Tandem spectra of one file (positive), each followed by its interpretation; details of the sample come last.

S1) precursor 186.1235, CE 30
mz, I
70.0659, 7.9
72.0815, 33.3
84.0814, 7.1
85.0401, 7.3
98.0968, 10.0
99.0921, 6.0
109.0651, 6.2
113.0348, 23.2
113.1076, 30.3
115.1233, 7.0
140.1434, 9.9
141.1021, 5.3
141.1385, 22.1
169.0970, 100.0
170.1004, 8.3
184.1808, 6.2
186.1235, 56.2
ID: The ion is C8H16N3O2+. tR 15.1 min.
Assigned peaks: 70.0659 C4H8N+; 72.0815 C4H10N+; 84.0814 C5H10N+; 85.0401 C3H5N2O+; 98.0968 C6H12N+ (loss of C2H4N2O2); 99.0921 C5H11N2+ (loss of C3H5NO2); 109.0651 C7H9O+ (loss of CH7N3O); 113.0348 C4H5N2O2+ (loss of C4H11N); 113.1076 C6H13N2+ (loss of C2H3NO2); 115.1233 C6H15N2+ (loss of C2HNO2); 141.1021 C7H13N2O+ (loss of CH3NO); 169.0970 C8H13N2O2+ (loss of NH3); 186.1235 C8H16N3O2+ precursor

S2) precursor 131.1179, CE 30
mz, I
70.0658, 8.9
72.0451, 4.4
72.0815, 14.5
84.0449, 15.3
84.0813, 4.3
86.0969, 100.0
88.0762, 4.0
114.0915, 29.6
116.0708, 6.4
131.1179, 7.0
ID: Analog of C3 1 N-Acyl Cadaverine (C=CC(=O)NCCCCCN); mass difference -26.0157, -C2H2. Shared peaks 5, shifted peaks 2. That gives C6H14N2O ([M+H]+). The scaffold is a hypothesis. tR 15.1 min.
Assigned peaks: 72.0451 C3H6NO+ (loss of C3H9N); 72.0815 C4H10N+ (loss of C2H5NO); 84.0813 C5H10N+ (loss of CH5NO); 86.0969 C5H12N+ (loss of CH3NO); 114.0915 C6H12NO+ (loss of NH3); 131.1179 C6H15N2O+ precursor

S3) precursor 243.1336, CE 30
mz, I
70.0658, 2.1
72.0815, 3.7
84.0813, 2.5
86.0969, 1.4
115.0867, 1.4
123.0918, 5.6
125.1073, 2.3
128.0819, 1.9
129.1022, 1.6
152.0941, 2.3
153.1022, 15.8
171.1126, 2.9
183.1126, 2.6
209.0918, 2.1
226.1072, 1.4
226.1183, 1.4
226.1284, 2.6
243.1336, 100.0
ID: The ion is C11H19N2O4+. tR 15.1 min.
Assigned peaks: 70.0658 C4H8N+; 72.0815 C4H10N+; 84.0813 C5H10N+; 86.0969 C5H12N+; 115.0867 C5H11N2O+; 123.0918 C7H11N2+; 125.1073 C7H13N2+; 129.1022 C6H13N2O+; 152.0941 C8H12N2O+•; 153.1022 C8H13N2O+ (loss of C3H6O3); 171.1126 C8H15N2O2+ (loss of C3H4O2); 183.1126 C9H15N2O2+ (loss of C2H4O2); 209.0918 C10H13N2O3+ (loss of CH6O); 226.1072 C11H16NO4+ (loss of NH3); 243.1336 C11H19N2O4+ precursor

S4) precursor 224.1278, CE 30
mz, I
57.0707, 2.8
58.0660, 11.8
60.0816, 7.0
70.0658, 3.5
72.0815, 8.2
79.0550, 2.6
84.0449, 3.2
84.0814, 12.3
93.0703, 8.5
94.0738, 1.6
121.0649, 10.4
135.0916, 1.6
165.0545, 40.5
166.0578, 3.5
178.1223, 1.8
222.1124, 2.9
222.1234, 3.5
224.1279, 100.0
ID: The ion is C12H18NO3+. tR 15.1 min.
Assigned peaks: 57.0707 C4H9+; 58.0660 C3H8N+; 60.0816 C3H10N+; 70.0658 C4H8N+; 72.0815 C4H10N+; 79.0550 C6H7+; 84.0449 C4H6NO+; 84.0814 C5H10N+; 93.0703 C7H9+; 121.0649 C8H9O+; 165.0545 C9H9O3+ (loss of C3H9N); 178.1223 C11H16NO+ (loss of CH2O2); 224.1279 C12H18NO3+ precursor

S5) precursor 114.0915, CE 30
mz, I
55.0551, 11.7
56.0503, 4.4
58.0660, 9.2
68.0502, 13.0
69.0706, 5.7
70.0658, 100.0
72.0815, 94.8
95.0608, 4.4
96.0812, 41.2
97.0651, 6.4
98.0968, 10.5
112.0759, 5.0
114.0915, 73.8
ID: The ion is C6H12NO+. tR 15.2 min.
Assigned peaks: 55.0551 C4H7+ (loss of C2H5NO); 56.0503 C3H6N+ (loss of C3H6O); 58.0660 C3H8N+ (loss of C3H4O); 68.0502 C4H6N+ (loss of C2H6O); 69.0706 C5H9+ (loss of CH3NO); 70.0658 C4H8N+ (loss of C2H4O); 72.0815 C4H10N+ (loss of C2H2O); 96.0812 C6H10N+ (loss of H2O); 97.0651 C6H9O+ (loss of NH3); 114.0915 C6H12NO+ precursor

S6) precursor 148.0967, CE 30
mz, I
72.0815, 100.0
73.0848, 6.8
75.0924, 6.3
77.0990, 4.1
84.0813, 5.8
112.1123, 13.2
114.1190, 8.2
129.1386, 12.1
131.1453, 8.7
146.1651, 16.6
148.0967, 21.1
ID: The ion is C6H14NO3+. Likely class: Carboxylic acids and derivatives. tR 15.2 min.
Assigned peaks: 72.0815 C4H10N+ (loss of C2H4O3); 84.0813 C5H10N+ (loss of CH2O2 + H2O); 148.0967 C6H14NO3+ precursor

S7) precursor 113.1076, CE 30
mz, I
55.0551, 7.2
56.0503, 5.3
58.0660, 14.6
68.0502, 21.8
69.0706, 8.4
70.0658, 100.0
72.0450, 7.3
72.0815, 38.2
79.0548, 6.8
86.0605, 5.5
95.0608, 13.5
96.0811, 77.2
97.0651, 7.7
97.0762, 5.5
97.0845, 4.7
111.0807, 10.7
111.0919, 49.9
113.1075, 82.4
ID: The ion is C6H13N2+. tR 15.2 min.
Assigned peaks: 55.0551 C4H7+ (loss of C2H6N2); 56.0503 C3H6N+ (loss of C3H7N); 58.0660 C3H8N+ (loss of C3H5N); 68.0502 C4H6N+ (loss of C2H7N); 69.0706 C5H9+ (loss of CH4N2); 70.0658 C4H8N+ (loss of C2H5N); 72.0815 C4H10N+ (loss of C2H3N); 96.0811 C6H10N+ (loss of NH3); 97.0762 C5H9N2+ (loss of CH4); 113.1075 C6H13N2+ precursor

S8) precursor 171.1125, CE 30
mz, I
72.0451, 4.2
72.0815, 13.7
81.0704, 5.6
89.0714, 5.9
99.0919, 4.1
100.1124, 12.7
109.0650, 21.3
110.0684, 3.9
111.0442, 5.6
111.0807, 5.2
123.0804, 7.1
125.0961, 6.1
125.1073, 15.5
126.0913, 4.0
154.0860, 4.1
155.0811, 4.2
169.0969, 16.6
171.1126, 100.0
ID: The ion is C8H15N2O2+. tR 15.2 min.
Assigned peaks: 72.0451 C3H6NO+ (loss of C5H9NO); 72.0815 C4H10N+ (loss of C4H5NO2); 81.0704 C6H9+ (loss of C2H6N2O2); 89.0714 C3H9N2O+ (loss of C5H6O); 99.0919 C5H11N2+ (loss of C3H4O2); 100.1124 C6H14N+ (loss of C2HNO2); 109.0650 C7H9O+ (loss of CH6N2O); 111.0442 C6H7O2+ (loss of C2H8N2); 111.0807 C7H11O+ (loss of CH4N2O); 125.1073 C7H13N2+ (loss of CH2O2); 126.0913 C7H12NO+ (loss of CH3NO); 154.0860 C8H12NO2+ (loss of NH3); 155.0811 C7H11N2O2+ (loss of CH4); 171.1126 C8H15N2O2+ precursor

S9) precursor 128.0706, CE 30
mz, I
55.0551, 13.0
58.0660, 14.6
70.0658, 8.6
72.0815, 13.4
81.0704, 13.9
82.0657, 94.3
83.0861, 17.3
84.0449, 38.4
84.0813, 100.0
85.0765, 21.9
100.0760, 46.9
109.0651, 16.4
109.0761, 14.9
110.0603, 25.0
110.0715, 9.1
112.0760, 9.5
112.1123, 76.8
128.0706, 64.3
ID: The ion is C6H10NO2+. tR 15.2 min.
Assigned peaks: 55.0551 C4H7+ (loss of C2H3NO2); 58.0660 C3H8N+ (loss of C3H2O2); 70.0658 C4H8N+ (loss of C2H2O2); 72.0815 C4H10N+ (loss of C2O2); 82.0657 C5H8N+ (loss of CH2O2); 84.0449 C4H6NO+ (loss of C2H4O); 84.0813 C5H10N+ (loss of CO2); 100.0760 C5H10NO+ (loss of CO); 110.0603 C6H8NO+ (loss of H2O); 128.0706 C6H10NO2+ precursor

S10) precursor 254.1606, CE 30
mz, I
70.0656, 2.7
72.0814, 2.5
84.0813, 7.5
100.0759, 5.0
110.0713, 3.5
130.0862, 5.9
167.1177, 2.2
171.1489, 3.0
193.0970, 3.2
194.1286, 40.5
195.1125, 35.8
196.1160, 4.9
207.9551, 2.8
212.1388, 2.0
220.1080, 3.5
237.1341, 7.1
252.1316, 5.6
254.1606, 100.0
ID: Ion C11H20N5O2+, likely [M+H]+ of C11H19N5O2; structure open. Likely class: Carboxylic acids and derivatives. tR 15.2 min.
Assigned peaks: 70.0656 C4H8N+; 72.0814 C4H10N+; 84.0813 C5H10N+; 100.0759 C5H10NO+; 110.0713 C5H8N3+; 130.0862 C6H12NO2+; 167.1177 C9H15N2O+ (loss of C2H5N3O); 171.1489 C9H19N2O+ (loss of C2HN3O); 193.0970 C10H13N2O2+ (loss of CH7N3); 194.1286 C10H16N3O+ (loss of CH4N2O); 195.1125 C10H15N2O2+ (loss of CH5N3); 212.1388 C10H18N3O2+ (loss of CH2N2); 237.1341 C11H17N4O2+ (loss of NH3); 254.1606 C11H20N5O2+ precursor
Possible structures for C11H19N5O2 [M+H]+ (probability): 0.13 Verpacamide A, NC(N)=NCCCC1NC(=O)C2CCCN2C1=O; 0.87 none of these

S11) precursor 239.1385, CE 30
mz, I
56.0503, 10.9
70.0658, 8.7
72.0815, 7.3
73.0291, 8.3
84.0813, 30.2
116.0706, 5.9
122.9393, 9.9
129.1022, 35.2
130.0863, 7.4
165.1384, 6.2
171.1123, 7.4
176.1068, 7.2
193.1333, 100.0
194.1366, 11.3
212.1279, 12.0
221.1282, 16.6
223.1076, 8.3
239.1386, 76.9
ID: The ion is C12H19N2O3+. Likely class: Carboxylic acids and derivatives. tR 15.2 min.
Assigned peaks: 56.0503 C3H6N+; 70.0658 C4H8N+; 72.0815 C4H10N+; 73.0291 C3H5O2+; 84.0813 C5H10N+; 116.0706 C5H10NO2+; 129.1022 C6H13N2O+; 130.0863 C6H12NO2+; 165.1384 C10H17N2+ (loss of C2H2O3); 171.1123 C8H15N2O2+ (loss of C4H4O); 176.1068 C11H14NO+ (loss of CH5NO2); 193.1333 C11H17N2O+ (loss of CH2O2); 212.1279 C11H18NO3+ (loss of HCN); 221.1282 C12H17N2O2+ (loss of H2O); 223.1076 C11H15N2O3+ (loss of CH4); 239.1386 C12H19N2O3+ precursor

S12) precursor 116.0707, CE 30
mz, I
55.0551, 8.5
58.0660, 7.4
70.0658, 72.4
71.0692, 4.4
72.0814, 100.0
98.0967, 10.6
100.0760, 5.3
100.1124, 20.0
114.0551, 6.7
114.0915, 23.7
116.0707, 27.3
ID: Ion C5H10NO2+, likely [M+H]+ of C5H9NO2; structure open. tR 15.2 min.
Assigned peaks: 55.0551 C4H7+ (loss of CH3NO2); 58.0660 C3H8N+ (loss of C2H2O2); 70.0658 C4H8N+ (loss of CH2O2); 72.0814 C4H10N+ (loss of CO2); 116.0707 C5H10NO2+ precursor
Possible structures for C5H9NO2 [M+H]+ (probability): 0.06 Proline, O=C(O)C1CCCN1; 0.04 2-(prop-1-enylamino)acetic acid, CC=CNCC(=O)O; 0.90 none of these

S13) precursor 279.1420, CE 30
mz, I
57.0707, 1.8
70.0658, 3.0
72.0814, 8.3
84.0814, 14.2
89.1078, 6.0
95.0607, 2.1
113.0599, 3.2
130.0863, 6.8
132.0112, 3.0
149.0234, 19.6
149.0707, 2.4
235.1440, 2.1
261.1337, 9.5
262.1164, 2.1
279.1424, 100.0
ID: The ion is C11H20N4NaO3+. Likely class: Carboxylic acids and derivatives. Another ion of the same compound would help confirm this. tR 15.2 min.
Assigned peaks: 57.0707 C4H9+; 70.0658 C4H8N+; 72.0814 C4H10N+; 84.0814 C5H10N+; 89.1078 C4H13N2+; 95.0607 C5H7N2+; 113.0599 C6H9O2+; 130.0863 C6H12NO2+; 149.0234 C8H5O3+; 149.0707 C8H9N2O+; 262.1164 C11H17N3NaO3+ (loss of NH3); 279.1424 C11H20N4NaO3+ precursor

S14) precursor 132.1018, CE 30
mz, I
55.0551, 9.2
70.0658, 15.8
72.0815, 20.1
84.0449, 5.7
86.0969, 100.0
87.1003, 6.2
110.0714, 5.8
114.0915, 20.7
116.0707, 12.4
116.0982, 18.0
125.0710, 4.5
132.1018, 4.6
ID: Ion C6H14NO2+, likely [M+H]+ of C6H13NO2; structure open. Likely class: Carboxylic acids and derivatives. tR 15.3 min.
Assigned peaks: 55.0551 C4H7+ (loss of C2H7NO2); 70.0658 C4H8N+ (loss of C2H6O2); 72.0815 C4H10N+ (loss of C2H4O2); 84.0449 C4H6NO+ (loss of C2H8O); 86.0969 C5H12N+ (loss of CH2O2); 114.0915 C6H12NO+ (loss of H2O); 116.0707 C5H10NO2+ (loss of CH4); 132.1018 C6H14NO2+ precursor
Possible structures for C6H13NO2 [M+H]+ (probability): 0.29 Leucine, CC(C)CC(N)C(=O)O; 0.10 Isoleucine, CCC(C)C(N)C(=O)O; 0.61 none of these

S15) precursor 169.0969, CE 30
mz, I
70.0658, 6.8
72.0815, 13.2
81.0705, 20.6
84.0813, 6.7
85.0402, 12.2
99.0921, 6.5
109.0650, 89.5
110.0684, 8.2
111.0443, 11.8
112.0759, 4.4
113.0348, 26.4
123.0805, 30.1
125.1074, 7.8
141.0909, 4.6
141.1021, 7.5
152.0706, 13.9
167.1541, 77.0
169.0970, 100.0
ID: The ion is C8H13N2O2+. Possibly formed in the source. tR 15.3 min.
Assigned peaks: 70.0658 C4H8N+ (loss of C4H5NO2); 72.0815 C4H10N+ (loss of C4H3NO2); 81.0705 C6H9+ (loss of C2H4N2O2); 84.0813 C5H10N+ (loss of C3H3NO2); 85.0402 C3H5N2O+ (loss of C5H8O); 99.0921 C5H11N2+ (loss of C3H2O2); 109.0650 C7H9O+ (loss of CH4N2O); 111.0443 C6H7O2+ (loss of C2H6N2); 112.0759 C6H10NO+ (loss of C2H3NO); 113.0348 C4H5N2O2+ (loss of C4H8); 125.1074 C7H13N2+ (loss of CO2); 141.1021 C7H13N2O+ (loss of CO); 152.0706 C8H10NO2+ (loss of NH3); 169.0970 C8H13N2O2+ precursor

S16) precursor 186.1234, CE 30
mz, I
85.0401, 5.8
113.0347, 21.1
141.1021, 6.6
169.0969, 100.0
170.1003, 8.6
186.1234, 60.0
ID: The ion is C8H16N3O2+. tR 15.3 min.
Assigned peaks: 85.0401 C3H5N2O+; 113.0347 C4H5N2O2+ (loss of C4H11N); 141.1021 C7H13N2O+ (loss of CH3NO); 169.0969 C8H13N2O2+ (loss of NH3); 186.1234 C8H16N3O2+ precursor
Possible structures for C8H15N3O2 [M+H]+ (probability): 0.43 NCCCCC1NC(=O)CNC1=O; 0.57 none of these

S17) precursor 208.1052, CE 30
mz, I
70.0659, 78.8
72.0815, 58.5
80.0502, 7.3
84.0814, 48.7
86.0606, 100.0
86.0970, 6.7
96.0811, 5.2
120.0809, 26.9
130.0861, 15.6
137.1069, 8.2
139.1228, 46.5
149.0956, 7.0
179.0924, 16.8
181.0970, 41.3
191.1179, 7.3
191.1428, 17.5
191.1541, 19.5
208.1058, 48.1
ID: The ion is C8H15N3NaO2+. Another ion of the same compound would help confirm this. tR 15.3 min.
Assigned peaks: 70.0659 C4H8N+; 72.0815 C4H10N+; 80.0502 C5H6N+; 84.0814 C5H10N+; 86.0606 C4H8NO+; 86.0970 C5H12N+; 96.0811 C6H10N+; 120.0809 C8H10N+ (loss of H5N2NaO2); 130.0861 C6H12NO2+ (loss of C2H3N2Na); 137.1069 C8H13N2+ (loss of H2NNaO2); 139.1228 C8H15N2+ (loss of NNaO2); 208.1058 C8H15N3NaO2+ precursor

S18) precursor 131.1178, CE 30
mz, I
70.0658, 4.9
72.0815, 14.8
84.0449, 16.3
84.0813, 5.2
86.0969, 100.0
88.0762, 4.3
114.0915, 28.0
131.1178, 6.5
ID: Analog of C3 1 N-Acyl Cadaverine (C=CC(=O)NCCCCCN); mass difference -26.0157, -C2H2. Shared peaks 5, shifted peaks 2. So [M+H]+ of C6H14N2O. Most simply C2H2 fewer, position undetermined. The scaffold is a hypothesis. tR 15.3 min.
Assigned peaks: 72.0815 C4H10N+ (loss of C2H5NO); 84.0813 C5H10N+ (loss of CH5NO); 86.0969 C5H12N+ (loss of CH3NO); 114.0915 C6H12NO+ (loss of NH3); 131.1178 C6H15N2O+ precursor

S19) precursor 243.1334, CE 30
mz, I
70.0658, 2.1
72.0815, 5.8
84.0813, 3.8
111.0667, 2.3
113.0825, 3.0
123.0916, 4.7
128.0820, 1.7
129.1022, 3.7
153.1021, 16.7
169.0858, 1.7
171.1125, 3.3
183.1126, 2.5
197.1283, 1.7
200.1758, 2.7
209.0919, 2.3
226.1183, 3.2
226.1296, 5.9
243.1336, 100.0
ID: The ion is C11H19N2O4+. tR 15.3 min.
Assigned peaks: 70.0658 C4H8N+; 72.0815 C4H10N+; 84.0813 C5H10N+; 123.0916 C7H11N2+; 129.1022 C6H13N2O+; 153.1021 C8H13N2O+ (loss of C3H6O3); 169.0858 C9H13O3+ (loss of C2H6N2O); 171.1125 C8H15N2O2+ (loss of C3H4O2); 183.1126 C9H15N2O2+ (loss of C2H4O2); 197.1283 C10H17N2O2+ (loss of CH2O2); 209.0919 C10H13N2O3+ (loss of CH6O); 243.1336 C11H19N2O4+ precursor

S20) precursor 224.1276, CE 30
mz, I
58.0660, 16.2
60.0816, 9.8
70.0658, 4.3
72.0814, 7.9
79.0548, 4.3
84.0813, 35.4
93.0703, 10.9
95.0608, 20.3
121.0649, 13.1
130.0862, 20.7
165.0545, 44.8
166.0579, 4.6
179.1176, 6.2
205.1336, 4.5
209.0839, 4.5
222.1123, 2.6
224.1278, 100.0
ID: The ion is C12H18NO3+. tR 15.3 min.
Assigned peaks: 58.0660 C3H8N+; 60.0816 C3H10N+; 70.0658 C4H8N+; 72.0814 C4H10N+; 79.0548 C6H7+; 84.0813 C5H10N+; 93.0703 C7H9+; 121.0649 C8H9O+; 130.0862 C6H12NO2+ (loss of C6H6O); 165.0545 C9H9O3+ (loss of C3H9N); 224.1278 C12H18NO3+ precursor

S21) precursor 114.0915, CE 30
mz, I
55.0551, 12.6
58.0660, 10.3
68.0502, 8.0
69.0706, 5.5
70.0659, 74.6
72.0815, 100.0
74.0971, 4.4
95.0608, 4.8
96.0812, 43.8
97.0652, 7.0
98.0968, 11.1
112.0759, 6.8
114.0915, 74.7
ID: The ion is C6H12NO+. tR 15.3 min.
Assigned peaks: 55.0551 C4H7+ (loss of C2H5NO); 58.0660 C3H8N+ (loss of C3H4O); 68.0502 C4H6N+ (loss of C2H6O); 69.0706 C5H9+ (loss of CH3NO); 70.0659 C4H8N+ (loss of C2H4O); 72.0815 C4H10N+ (loss of C2H2O); 96.0812 C6H10N+ (loss of H2O); 97.0652 C6H9O+ (loss of NH3); 114.0915 C6H12NO+ precursor

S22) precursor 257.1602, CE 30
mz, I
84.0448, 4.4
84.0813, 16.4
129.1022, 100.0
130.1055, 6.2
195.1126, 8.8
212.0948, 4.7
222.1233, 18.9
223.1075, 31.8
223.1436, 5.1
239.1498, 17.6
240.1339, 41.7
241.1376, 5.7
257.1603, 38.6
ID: The ion is C11H21N4O3+. Likely class: Carboxylic acids and derivatives. tR 15.4 min.
Assigned peaks: 84.0448 C4H6NO+; 84.0813 C5H10N+; 129.1022 C6H13N2O+; 195.1126 C10H15N2O2+ (loss of CH6N2O); 222.1233 C11H16N3O2+ (loss of H2O + NH3); 239.1498 C11H19N4O2+ (loss of H2O); 240.1339 C11H18N3O3+ (loss of NH3); 257.1603 C11H21N4O3+ precursor
Possible structures (probability): 0.06 NCCCCC1NC(=O)C(CCC(N)=O)NC1=O as [M+H]+ (in silico); 0.05 NC(=O)CCC(N)C(=O)NC1CCCCNC1=O as [M+H]+ (in silico); 0.04 Gln-Lys, NCCCCC(NC(=O)C(N)CCC(N)=O)C(=O)O as [M+H-H2O]+; 0.85 none of these

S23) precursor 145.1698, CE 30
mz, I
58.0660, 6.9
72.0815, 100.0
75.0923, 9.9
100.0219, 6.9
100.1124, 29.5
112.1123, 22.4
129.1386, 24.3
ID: The ion is C8H21N2+. Likely class: Organonitrogen compounds. tR 15.4 min.
Assigned peaks: 58.0660 C3H8N+ (loss of C5H13N); 72.0815 C4H10N+ (loss of C4H11N); 75.0923 C3H11N2+ (loss of C5H10); 100.1124 C6H14N+ (loss of C2H7N); 129.1386 C7H17N2+ (loss of CH4)

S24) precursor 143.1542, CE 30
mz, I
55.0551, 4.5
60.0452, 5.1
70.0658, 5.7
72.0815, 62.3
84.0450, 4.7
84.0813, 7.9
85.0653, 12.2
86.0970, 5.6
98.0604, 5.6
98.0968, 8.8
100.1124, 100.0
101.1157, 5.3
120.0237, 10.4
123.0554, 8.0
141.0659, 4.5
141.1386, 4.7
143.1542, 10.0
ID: The ion is C8H19N2+. tR 15.4 min.
Assigned peaks: 55.0551 C4H7+ (loss of C4H12N2); 70.0658 C4H8N+ (loss of C4H11N); 72.0815 C4H10N+ (loss of C4H9N); 84.0813 C5H10N+ (loss of C3H9N); 86.0970 C5H12N+ (loss of C3H7N); 98.0968 C6H12N+ (loss of C2H7N); 100.1124 C6H14N+ (loss of C2H5N); 143.1542 C8H19N2+ precursor

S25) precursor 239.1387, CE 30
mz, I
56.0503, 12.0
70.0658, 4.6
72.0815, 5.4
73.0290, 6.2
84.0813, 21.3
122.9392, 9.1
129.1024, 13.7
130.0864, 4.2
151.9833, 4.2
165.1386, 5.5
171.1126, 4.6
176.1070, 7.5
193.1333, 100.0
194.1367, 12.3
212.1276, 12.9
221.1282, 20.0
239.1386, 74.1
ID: The ion is C12H19N2O3+. tR 15.4 min.
Assigned peaks: 56.0503 C3H6N+; 70.0658 C4H8N+; 72.0815 C4H10N+; 73.0290 C3H5O2+; 84.0813 C5H10N+; 129.1024 C6H13N2O+; 130.0864 C6H12NO2+; 165.1386 C10H17N2+ (loss of C2H2O3); 171.1126 C8H15N2O2+ (loss of C4H4O); 176.1070 C11H14NO+ (loss of CH5NO2); 193.1333 C11H17N2O+ (loss of CH2O2); 212.1276 C11H18NO3+ (loss of HCN); 221.1282 C12H17N2O2+ (loss of H2O); 239.1386 C12H19N2O3+ precursor

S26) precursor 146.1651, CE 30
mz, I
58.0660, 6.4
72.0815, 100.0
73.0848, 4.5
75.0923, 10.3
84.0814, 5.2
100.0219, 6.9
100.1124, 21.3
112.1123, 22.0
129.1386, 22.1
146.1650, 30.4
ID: Level 2: spermidine | C7H19N3 | [M+H]+ | NCCCCNCCCN. Belongs to Organic nitrogen compounds / Organonitrogen compounds. tR 15.4 min.
Assigned peaks: 58.0660 C3H8N+ (loss of C4H12N2); 72.0815 C4H10N+ from *CCCCN; 75.0923 C3H11N2+ (loss of C4H9N); 129.1386 C7H17N2+ (loss of NH3); 146.1650 C7H20N3+ precursor

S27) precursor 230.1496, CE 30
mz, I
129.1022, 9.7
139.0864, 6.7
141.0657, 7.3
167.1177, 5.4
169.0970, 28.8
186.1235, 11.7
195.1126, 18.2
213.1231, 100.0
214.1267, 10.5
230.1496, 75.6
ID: Ion C10H20N3O3+, likely [M+H]+ of C10H19N3O3; structure open. tR 15.4 min.
Assigned peaks: 129.1022 C6H13N2O+; 139.0864 C7H11N2O+ (loss of C3H9NO2); 141.0657 C6H9N2O2+ (loss of C4H11NO); 167.1177 C9H15N2O+ (loss of CH5NO2); 169.0970 C8H13N2O2+ (loss of C2H7NO); 186.1235 C8H16N3O2+ (loss of C2H4O); 195.1126 C10H15N2O2+ (loss of H2O + NH3); 213.1231 C10H17N2O3+ (loss of NH3); 230.1496 C10H20N3O3+ precursor
Possible structures for C10H19N3O3 [M+H]+ (probability): 0.15 CC(O)C1NC(=O)C(CCCCN)NC1=O (in silico); 0.85 none of these

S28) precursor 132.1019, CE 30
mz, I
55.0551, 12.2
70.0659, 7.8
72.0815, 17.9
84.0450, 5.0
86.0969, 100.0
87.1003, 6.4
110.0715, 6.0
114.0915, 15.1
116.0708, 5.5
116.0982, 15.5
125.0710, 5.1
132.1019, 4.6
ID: Ion C6H14NO2+, likely [M+H]+ of C6H13NO2; structure open. Likely class: Carboxylic acids and derivatives. tR 15.5 min.
Assigned peaks: 55.0551 C4H7+ (loss of C2H7NO2); 70.0659 C4H8N+ (loss of C2H6O2); 72.0815 C4H10N+ (loss of C2H4O2); 84.0450 C4H6NO+ (loss of C2H8O); 86.0969 C5H12N+ (loss of CH2O2); 114.0915 C6H12NO+ (loss of H2O); 116.0708 C5H10NO2+ (loss of CH4); 132.1019 C6H14NO2+ precursor
Possible structures for C6H13NO2 [M+H]+ (probability): 0.29 Leucine, CC(C)CC(N)C(=O)O; 0.10 Isoleucine, CCC(C)C(N)C(=O)O; 0.61 none of these

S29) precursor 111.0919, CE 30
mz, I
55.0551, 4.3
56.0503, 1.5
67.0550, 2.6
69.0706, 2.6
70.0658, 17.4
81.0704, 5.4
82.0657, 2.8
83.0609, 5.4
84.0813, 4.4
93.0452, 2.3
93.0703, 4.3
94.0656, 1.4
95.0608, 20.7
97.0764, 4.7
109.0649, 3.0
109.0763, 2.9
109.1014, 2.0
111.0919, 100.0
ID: The ion is C6H11N2+. tR 15.5 min.
Assigned peaks: 55.0551 C4H7+ (loss of C2H4N2); 56.0503 C3H6N+ (loss of C3H5N); 67.0550 C5H7+ (loss of CH4N2); 69.0706 C5H9+ (loss of CH2N2); 70.0658 C4H8N+ (loss of C2H3N); 82.0657 C5H8N+ (loss of CH3N); 83.0609 C4H7N2+ (loss of C2H4); 84.0813 C5H10N+ (loss of HCN); 94.0656 C6H8N+ (loss of NH3); 95.0608 C5H7N2+ (loss of CH4); 97.0764 C5H9N2+ (loss of CH2); 111.0919 C6H11N2+ precursor

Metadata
Organism: Mus musculus gut microbiota
Acquired on: Thermo Q Exactive Orbitrap
Time: 24 h
Material: culture medium of fecal microbiota
Method: HILIC positive mode
Dose: 4 g/L
Treatment: 13C-cellulose
Sample metadata: matrix: Media
Dataset: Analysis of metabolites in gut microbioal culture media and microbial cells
